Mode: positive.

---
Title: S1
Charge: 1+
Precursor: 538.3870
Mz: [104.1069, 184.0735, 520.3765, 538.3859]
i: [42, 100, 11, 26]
Level 3: LPC 19:0 | C27H56NO7P | [M+H]+. tR 10.1 min.

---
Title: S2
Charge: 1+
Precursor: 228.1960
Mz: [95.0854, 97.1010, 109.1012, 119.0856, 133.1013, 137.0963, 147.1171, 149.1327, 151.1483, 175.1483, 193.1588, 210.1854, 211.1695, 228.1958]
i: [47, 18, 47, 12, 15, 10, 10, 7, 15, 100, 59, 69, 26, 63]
Ion formula C13H26NO2+; adduct and structure open. Likely class: Fatty Acyls. tR 10.3 min.

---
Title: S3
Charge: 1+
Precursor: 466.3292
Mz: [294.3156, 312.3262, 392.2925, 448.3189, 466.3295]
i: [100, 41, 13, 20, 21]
Likely formula C23H48NO6P ([M+H]+, ion C23H49NO6P+). Likely class: Glycerophospholipids. tR 10.3 min.

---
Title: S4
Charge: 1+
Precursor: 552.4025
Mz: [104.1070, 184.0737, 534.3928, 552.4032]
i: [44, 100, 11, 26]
Fragments are those of a lysophosphatidylcholine. Mass fits LPC 20:0, C28H58NO7P, as [M+H]+. tR 11.1 min.

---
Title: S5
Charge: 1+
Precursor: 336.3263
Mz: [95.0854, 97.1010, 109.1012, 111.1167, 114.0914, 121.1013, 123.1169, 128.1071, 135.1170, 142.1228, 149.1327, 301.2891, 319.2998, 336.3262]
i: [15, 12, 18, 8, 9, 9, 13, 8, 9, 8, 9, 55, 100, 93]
Ion formula C22H42NO+; adduct and structure open. tR 11.9 min.

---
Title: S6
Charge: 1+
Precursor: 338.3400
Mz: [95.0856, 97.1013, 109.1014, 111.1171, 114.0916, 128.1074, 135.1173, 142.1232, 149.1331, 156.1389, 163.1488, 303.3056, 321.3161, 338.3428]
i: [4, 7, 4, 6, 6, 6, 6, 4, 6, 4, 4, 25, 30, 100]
FA 22:1 amide, C22H43NO, [M+H]+ (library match). Double-bond position and branching are not determined. (fatty acid amide). tR 13.7 min.

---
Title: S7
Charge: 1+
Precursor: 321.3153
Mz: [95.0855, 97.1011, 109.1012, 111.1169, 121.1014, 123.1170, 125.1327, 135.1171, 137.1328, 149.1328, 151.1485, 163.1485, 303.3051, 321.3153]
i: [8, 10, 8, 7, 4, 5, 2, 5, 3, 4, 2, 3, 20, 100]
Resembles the [M+H-H2O]+ spectrum of Lactobacillic acid (CCCCCCC1CC1CCCCCCCCCC(=O)O, m/z 279.2682); the precursor differs by +C3H6. (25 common, 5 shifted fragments) That gives C22H41O+. tR 13.8 min.

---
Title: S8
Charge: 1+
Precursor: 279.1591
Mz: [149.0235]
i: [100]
Likely formula C16H22O4 ([M+H]+, ion C16H23O4+). Likely class: Benzene and substituted derivatives. tR 14.2 min.
Candidates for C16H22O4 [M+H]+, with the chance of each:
Dibutyl phthalate, CCCCOC(=O)c1ccccc1C(=O)OCCCC: 0.30
Octyl hydrogen phthalate, CCCCCCCCOC(=O)c1ccccc1C(=O)O: 0.06
Diisobutyl phthalate, CC(C)COC(=O)c1ccccc1C(=O)OCC(C)C: 0.04
none of these: 0.60

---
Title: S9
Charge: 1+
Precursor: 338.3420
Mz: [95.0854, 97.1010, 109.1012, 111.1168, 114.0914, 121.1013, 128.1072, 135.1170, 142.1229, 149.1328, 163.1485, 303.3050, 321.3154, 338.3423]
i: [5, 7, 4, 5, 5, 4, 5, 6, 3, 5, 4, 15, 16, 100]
FA 22:1 amide, C22H43NO, [M+H]+ (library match). Double-bond position and branching are not determined. Compound class: fatty acid amide. tR 14.3 min.

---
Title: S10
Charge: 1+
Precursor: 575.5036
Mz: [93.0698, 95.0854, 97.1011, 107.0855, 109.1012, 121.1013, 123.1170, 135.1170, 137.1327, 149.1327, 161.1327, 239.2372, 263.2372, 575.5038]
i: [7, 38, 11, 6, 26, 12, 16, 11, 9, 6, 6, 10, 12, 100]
Ion formula C37H67O4+; adduct and structure open. Likely class: Glycerolipids. tR 14.7 min.

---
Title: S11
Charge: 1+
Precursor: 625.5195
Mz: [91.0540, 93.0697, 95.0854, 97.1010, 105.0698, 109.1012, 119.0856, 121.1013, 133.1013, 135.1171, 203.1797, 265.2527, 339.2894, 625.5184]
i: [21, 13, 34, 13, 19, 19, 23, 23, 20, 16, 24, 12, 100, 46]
Likely formula C41H70O5 ([M+H-H2O]+, ion C41H69O4+). Likely class: Glycerolipids. tR 15.2 min.

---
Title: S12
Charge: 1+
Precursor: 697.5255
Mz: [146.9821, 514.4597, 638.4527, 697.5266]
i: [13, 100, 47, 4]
Lipid SM 32:1;O2 (C37H75N2O6P, [M+Na]+); chains and positions are not fixed. tR 16.0 min.

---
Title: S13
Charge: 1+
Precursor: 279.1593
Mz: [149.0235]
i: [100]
Likely formula C16H22O4 ([M+H]+, ion C16H23O4+). Likely class: Benzene and substituted derivatives. tR 16.2 min.
Candidates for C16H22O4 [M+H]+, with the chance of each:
Dibutyl phthalate, CCCCOC(=O)c1ccccc1C(=O)OCCCC: 0.29
Diisobutyl phthalate, CC(C)COC(=O)c1ccccc1C(=O)OCC(C)C: 0.06
Octyl hydrogen phthalate, CCCCCCCCOC(=O)c1ccccc1C(=O)O: 0.06
none of these: 0.59

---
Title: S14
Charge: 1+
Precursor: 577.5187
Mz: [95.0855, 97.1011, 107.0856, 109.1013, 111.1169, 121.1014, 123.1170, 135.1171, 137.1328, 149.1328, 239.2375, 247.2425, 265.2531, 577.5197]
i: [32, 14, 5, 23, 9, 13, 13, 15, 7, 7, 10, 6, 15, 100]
Ion formula C37H69O4+; adduct and structure open. Likely class: Glycerolipids. tR 16.5 min.

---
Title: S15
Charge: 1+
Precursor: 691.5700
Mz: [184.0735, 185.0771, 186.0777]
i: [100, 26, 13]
Unknown. tR 17.2 min.

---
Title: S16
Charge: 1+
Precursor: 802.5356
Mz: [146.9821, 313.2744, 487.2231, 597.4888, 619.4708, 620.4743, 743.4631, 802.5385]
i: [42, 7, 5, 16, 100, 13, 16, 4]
Likely formula C44H78NO8P ([M+Na]+, ion C44H78NNaO8P+). Likely class: Glycerophospholipids. tR 17.3 min.

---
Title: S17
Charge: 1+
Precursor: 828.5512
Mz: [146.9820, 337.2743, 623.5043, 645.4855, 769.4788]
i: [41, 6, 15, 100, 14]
Likely formula C46H80NO8P ([M+Na]+, ion C46H80NNaO8P+). Likely class: Glycerophospholipids. tR 17.3 min.

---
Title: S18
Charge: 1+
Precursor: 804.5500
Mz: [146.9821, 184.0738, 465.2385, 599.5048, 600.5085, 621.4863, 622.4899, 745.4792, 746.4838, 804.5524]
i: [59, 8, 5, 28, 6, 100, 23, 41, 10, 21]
Likely formula C44H80NO8P ([M+Na]+, ion C44H80NNaO8P+). Likely class: Glycerophospholipids. tR 17.5 min.

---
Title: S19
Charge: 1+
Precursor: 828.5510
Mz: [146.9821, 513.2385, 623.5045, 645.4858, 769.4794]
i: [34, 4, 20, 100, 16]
Likely formula C46H80NO8P ([M+Na]+, ion C46H80NNaO8P+). Likely class: Glycerophospholipids. tR 18.1 min.

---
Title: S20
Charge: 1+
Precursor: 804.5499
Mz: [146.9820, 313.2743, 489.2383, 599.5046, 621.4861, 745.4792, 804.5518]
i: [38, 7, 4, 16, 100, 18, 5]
Likely formula C44H80NO8P ([M+Na]+, ion C44H80NNaO8P+). Likely class: Glycerophospholipids. tR 18.8 min.

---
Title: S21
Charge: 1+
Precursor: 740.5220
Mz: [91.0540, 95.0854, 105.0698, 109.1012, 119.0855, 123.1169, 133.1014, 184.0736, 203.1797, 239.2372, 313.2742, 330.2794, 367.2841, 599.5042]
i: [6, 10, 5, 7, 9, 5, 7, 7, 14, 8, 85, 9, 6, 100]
Ion formula C41H75NO8P+; adduct and structure open. Likely class: Glycerophospholipids. tR 19.1 min.

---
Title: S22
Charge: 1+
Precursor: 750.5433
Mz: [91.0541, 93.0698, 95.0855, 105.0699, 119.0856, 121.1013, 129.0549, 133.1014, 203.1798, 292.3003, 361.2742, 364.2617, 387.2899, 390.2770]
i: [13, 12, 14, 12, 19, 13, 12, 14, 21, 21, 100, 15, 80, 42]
Ion formula C43H77NO7P+; adduct and structure open. Likely class: Glycerophospholipids. tR 20.2 min.

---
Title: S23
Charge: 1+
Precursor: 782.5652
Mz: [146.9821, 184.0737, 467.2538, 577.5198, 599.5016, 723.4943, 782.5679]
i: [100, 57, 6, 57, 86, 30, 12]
Lipid PC 34:1 (C42H82NO8P, [M+Na]+); chains and positions are not fixed. tR 20.5 min.

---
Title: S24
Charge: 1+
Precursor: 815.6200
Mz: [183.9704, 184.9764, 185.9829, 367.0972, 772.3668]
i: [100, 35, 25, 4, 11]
Unknown. tR 21.4 min.

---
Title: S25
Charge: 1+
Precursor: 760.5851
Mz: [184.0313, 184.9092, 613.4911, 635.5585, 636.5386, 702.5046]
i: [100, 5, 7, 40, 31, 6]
Lipid PC 34:1 (C42H82NO8P, [M+H]+); chains and positions are not fixed. tR 21.7 min.

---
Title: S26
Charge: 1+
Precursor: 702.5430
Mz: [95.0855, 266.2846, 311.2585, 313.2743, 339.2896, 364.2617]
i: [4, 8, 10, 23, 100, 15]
Likely formula C39H76NO7P ([M+H]+, ion C39H77NO7P+). Likely class: Glycerophospholipids. tR 21.8 min.

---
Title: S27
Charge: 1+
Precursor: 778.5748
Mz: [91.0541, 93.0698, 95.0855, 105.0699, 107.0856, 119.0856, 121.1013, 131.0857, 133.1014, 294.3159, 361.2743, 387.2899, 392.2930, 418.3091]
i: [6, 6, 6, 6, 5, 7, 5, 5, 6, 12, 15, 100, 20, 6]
Ion formula C45H81NO7P+; adduct and structure open. tR 21.9 min.

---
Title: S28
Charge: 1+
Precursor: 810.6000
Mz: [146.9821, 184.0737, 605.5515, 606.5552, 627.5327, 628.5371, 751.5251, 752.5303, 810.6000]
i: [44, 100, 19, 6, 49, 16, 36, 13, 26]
Ion formula C44H86NNaO8P+; adduct and structure open. Likely class: Glycerophospholipids. tR 22.0 min.

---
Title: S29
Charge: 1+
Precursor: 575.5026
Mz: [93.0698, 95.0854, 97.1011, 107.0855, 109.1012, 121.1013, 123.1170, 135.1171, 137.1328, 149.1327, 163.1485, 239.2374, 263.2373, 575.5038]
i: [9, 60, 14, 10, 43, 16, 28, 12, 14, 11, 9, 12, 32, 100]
Ion formula C37H67O4+; adduct and structure open. Likely class: Glycerolipids. tR 22.3 min.

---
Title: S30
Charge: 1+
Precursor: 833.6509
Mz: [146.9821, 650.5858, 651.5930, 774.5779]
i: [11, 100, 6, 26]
Likely formula C47H91N2O6P ([M+Na]+, ion C47H91N2NaO6P+). Likely class: Sphingolipids. tR 22.4 min.

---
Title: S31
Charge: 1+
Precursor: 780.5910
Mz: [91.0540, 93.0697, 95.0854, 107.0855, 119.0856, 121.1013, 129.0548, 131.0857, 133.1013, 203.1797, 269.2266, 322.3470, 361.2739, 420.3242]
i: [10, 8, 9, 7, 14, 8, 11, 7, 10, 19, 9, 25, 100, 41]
Ion formula C45H83NO7P+; adduct and structure open. Likely class: Glycerophospholipids. tR 23.0 min.

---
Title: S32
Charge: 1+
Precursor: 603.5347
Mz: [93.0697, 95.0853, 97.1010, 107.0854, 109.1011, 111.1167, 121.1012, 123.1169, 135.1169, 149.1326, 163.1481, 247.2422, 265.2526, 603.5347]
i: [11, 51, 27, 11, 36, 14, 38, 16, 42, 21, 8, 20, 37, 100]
Likely formula C39H72O5 ([M+H-H2O]+, ion C39H71O4+). Likely class: Glycerolipids. tR 23.3 min.

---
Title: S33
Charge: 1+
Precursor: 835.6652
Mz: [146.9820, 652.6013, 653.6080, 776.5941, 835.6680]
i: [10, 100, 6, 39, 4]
Lipid SM 42:2;O2 (C47H93N2O6P, [M+Na]+); chains and positions are not fixed. tR 23.5 min.

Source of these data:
Instrument: LTQ Velos ETD
Run type: pooled QC
Method: LC-MS/MS lipidomics positive mode
Dataset: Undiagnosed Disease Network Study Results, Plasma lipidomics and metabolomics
